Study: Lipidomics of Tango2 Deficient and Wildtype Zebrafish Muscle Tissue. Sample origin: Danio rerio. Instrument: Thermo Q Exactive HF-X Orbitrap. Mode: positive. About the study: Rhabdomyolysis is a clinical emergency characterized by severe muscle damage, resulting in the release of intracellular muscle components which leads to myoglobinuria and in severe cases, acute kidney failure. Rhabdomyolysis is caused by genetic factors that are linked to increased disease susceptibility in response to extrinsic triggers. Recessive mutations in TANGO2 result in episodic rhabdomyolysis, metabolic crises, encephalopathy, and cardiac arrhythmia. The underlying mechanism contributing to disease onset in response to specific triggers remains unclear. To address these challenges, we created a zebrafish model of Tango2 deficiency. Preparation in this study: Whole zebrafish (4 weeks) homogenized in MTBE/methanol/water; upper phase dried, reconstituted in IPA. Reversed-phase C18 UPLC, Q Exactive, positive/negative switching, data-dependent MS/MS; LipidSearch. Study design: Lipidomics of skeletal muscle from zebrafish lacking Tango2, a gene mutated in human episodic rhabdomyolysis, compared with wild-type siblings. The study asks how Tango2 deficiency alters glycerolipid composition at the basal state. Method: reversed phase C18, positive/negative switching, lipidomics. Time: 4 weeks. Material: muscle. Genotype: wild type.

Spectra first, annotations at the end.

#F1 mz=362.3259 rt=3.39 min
57.071 -- 2 C4H9+
58.066 -- 1 C3H8N+
60.920 -- 1
71.086 -- 1 C5H11+
75.045 -- 2 C3H7O2+
88.076 -- 1 C4H10NO+
102.092 -- 3 C5H12NO+
120.102 -- 12 C5H14NO2+
132.102 -- 1 C6H14NO2+
318.300 -- 2 C18H40NO3+ (C2H4O lost)
362.327 -- 100 C20H44NO4+ (precursor)
#F2 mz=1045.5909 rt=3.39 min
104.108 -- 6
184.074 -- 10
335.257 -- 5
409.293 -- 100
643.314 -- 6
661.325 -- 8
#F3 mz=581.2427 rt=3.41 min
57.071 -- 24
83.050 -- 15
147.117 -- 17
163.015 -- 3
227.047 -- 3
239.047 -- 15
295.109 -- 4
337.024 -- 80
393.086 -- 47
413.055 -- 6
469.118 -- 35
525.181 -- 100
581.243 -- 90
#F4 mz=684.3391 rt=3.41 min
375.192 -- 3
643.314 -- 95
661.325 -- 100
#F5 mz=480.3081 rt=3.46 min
97.011 -- 100
97.102 -- 3
98.015 -- 22
339.290 -- 44 C21H39O3+
#F6 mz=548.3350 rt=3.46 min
86.097 -- 6 C5H12N+
104.107 -- 7 C5H14NO+
184.074 -- 100 C5H15NO4P+
215.267 -- 5
333.279 -- 9 C22H37O2+
351.289 -- 4
407.316 -- 32 C25H43O4+
#F7 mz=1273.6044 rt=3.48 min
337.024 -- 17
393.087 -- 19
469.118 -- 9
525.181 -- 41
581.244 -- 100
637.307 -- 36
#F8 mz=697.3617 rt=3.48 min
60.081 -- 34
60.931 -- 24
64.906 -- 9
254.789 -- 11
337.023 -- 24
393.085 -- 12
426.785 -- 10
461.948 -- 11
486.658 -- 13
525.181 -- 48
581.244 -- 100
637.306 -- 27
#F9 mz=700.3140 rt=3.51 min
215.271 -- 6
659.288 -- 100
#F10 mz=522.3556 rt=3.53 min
86.097 -- 10 C5H12N+
104.107 -- 62 C5H14NO+
125.000 -- 3
184.074 -- 100 C5H15NO4P+
504.346 -- 6 C26H51NO6P+ (H2O lost)
522.356 -- 11 C26H53NO7P+ (precursor)
#F11 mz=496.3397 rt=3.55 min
86.097 -- 9 C5H12N+
104.107 -- 45 C5H14NO+
184.074 -- 100 C5H15NO4P+
478.331 -- 5 C24H49NO6P+ (H2O lost)
496.340 -- 8 C24H51NO7P+ (precursor)
#F12 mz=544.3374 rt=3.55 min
86.097 -- 20 C5H12N+
104.107 -- 92 C5H14NO+
146.982 -- 34 C2H5NaO4P+
184.073 -- 6
339.290 -- 17 C21H39O3+
485.264 -- 100 C23H43NaO7P+ (C3H9N lost)
544.339 -- 11 C26H52NNaO7P+ (precursor)
#F13 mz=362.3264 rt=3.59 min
57.071 -- 2 C4H9+
58.066 -- 1 C3H8N+
71.086 -- 1 C5H11+
75.045 -- 2 C3H7O2+
85.102 -- 1 C6H13+
88.076 -- 1 C4H10NO+
102.092 -- 3 C5H12NO+
120.102 -- 12 C5H14NO2+
132.102 -- 1 C6H14NO2+
318.301 -- 2 C18H40NO3+ (C2H4O lost)
362.327 -- 100 C20H44NO4+ (precursor)
#F14 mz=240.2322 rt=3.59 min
57.071 -- 1 C4H9+
58.066 -- 1 C3H8N+
71.086 -- 1 C5H11+
85.102 -- 1 C6H13+
95.086 -- 1 C7H11+
109.102 -- 1 C8H13+
183.175 -- 3 C12H23O+ (C3H7N lost)
215.050 -- 2
240.232 -- 100 C15H30NO+ (precursor)
#F15 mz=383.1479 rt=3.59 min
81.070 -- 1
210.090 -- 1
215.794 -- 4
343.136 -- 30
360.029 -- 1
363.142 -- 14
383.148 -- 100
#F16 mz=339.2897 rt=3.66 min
55.055 -- 10 C4H7+
57.034 -- 8 C3H5O+
57.071 -- 10 C4H9+
67.055 -- 11 C5H7+
69.071 -- 26 C5H9+
71.050 -- 1 C4H7O+
71.086 -- 5 C5H11+
79.055 -- 3 C6H7+
81.070 -- 17 C6H9+
83.086 -- 22 C6H11+
85.065 -- 1 C5H9O+
85.102 -- 4 C6H13+
93.070 -- 6 C7H9+
95.086 -- 21 C7H11+
97.065 -- 2 C6H9O+
97.102 -- 16 C7H13+
99.081 -- 1 C6H11O+
107.086 -- 6 C8H11+
109.102 -- 11 C8H13+
111.081 -- 3 C7H11O+
111.117 -- 6 C8H15+
121.102 -- 11 C9H13+
123.117 -- 4 C9H15+
125.096 -- 1 C8H13O+
135.117 -- 11 C10H15+
137.132 -- 1 C10H17+
139.112 -- 2 C9H15O+
149.133 -- 5 C11H17+
151.148 -- 1 C11H19+
153.128 -- 1 C10H17O+
163.149 -- 2 C12H19+
165.164 -- 1 C12H21+
217.249 -- 3
247.242 -- 2 C18H31+ (C3H8O3 lost)
265.253 -- 3 C18H33O+ (C3H6O2 lost)
339.290 -- 100 C21H39O3+ (precursor)
#F17 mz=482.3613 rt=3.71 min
60.082 -- 3 C3H10N+
86.097 -- 9 C5H12N+
99.007 -- 13
100.011 -- 4
104.107 -- 100 C5H14NO+
125.000 -- 5 C2H6O4P+
184.074 -- 18 C5H15NO4P+
482.361 -- 21 C24H53NO6P+ (precursor)
#F18 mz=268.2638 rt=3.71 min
55.055 -- 1 C4H7+
57.071 -- 2 C4H9+
58.066 -- 1 C3H8N+
69.071 -- 2 C5H9+
71.086 -- 2 C5H11+
81.071 -- 1 C6H9+
83.086 -- 2 C6H11+
85.102 -- 1 C6H13+
95.086 -- 1 C7H11+
97.102 -- 2 C7H13+
109.102 -- 1 C8H13+
111.117 -- 1 C8H15+
136.062 -- 1
211.206 -- 2 C14H27O+ (C3H7N lost)
268.264 -- 100 C17H34NO+ (precursor)

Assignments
F1 (362.3259): Likely formula C20H44NO4 ([M]+, ion C20H44NO4+). Class: Organonitrogen compounds.
Structure candidates for C20H44NO4 [M]+, most likely first: CCCCCCCCCCCCOCC(O)C[N+](C)(CCO)CCO 0.30; something else 0.70
F2 (1045.5909): Unknown.
F3 (581.2427): Not annotated.
F4 (684.3391): No confident match or formula.
F5 (480.3081): LPE 18:1, C23H46NO7P, [M+H]+; lysophosphatidylethanolamine by its class-specific fragments.
F6 (548.3350): The ion is C27H51NO8P+. Class: Glycerophospholipids.
F7 (1273.6044): No confident match or formula.
F8 (697.3617): Not annotated.
F9 (700.3140): Unknown.
F10 (522.3556): Level 3: LPC 18:1 | C26H52NO7P | [M+H]+.
F11 (496.3397): lysophosphatidylcholine; LPC 16:0; C24H50NO7P; [M+H]+.
F12 (544.3374): [M+Na]+ of LPC 18:1, C26H52NO7P; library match, given at the level the spectrum supports.
F13 (362.3264): The ion is C20H44NO4+.
F14 (240.2322): The ion is C15H30NO+.
Structure candidates, most likely first: Lauric isopropanolamide, CCCCCCCCCCCC(=O)NCC(C)O as [M+H-H2O]+ 0.15; N-cyclopropyldodecanamide, CCCCCCCCCCCC(=O)NC1CC1 as [M+H]+ 0.04; N-(3-hydroxypropyl)dodecanamide, CCCCCCCCCCCC(=O)NCCCO as [M+H-H2O]+ 0.04; something else 0.77
F15 (383.1479): Unassigned.
F16 (339.2897): The ion is C21H39O3+. Class: Glycerolipids.
F17 (482.3613): Lipid LPC O-16:0 (C24H52NO6P, [M+H]+), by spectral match.
F18 (268.2638): Tentative composition C17H34NO+.
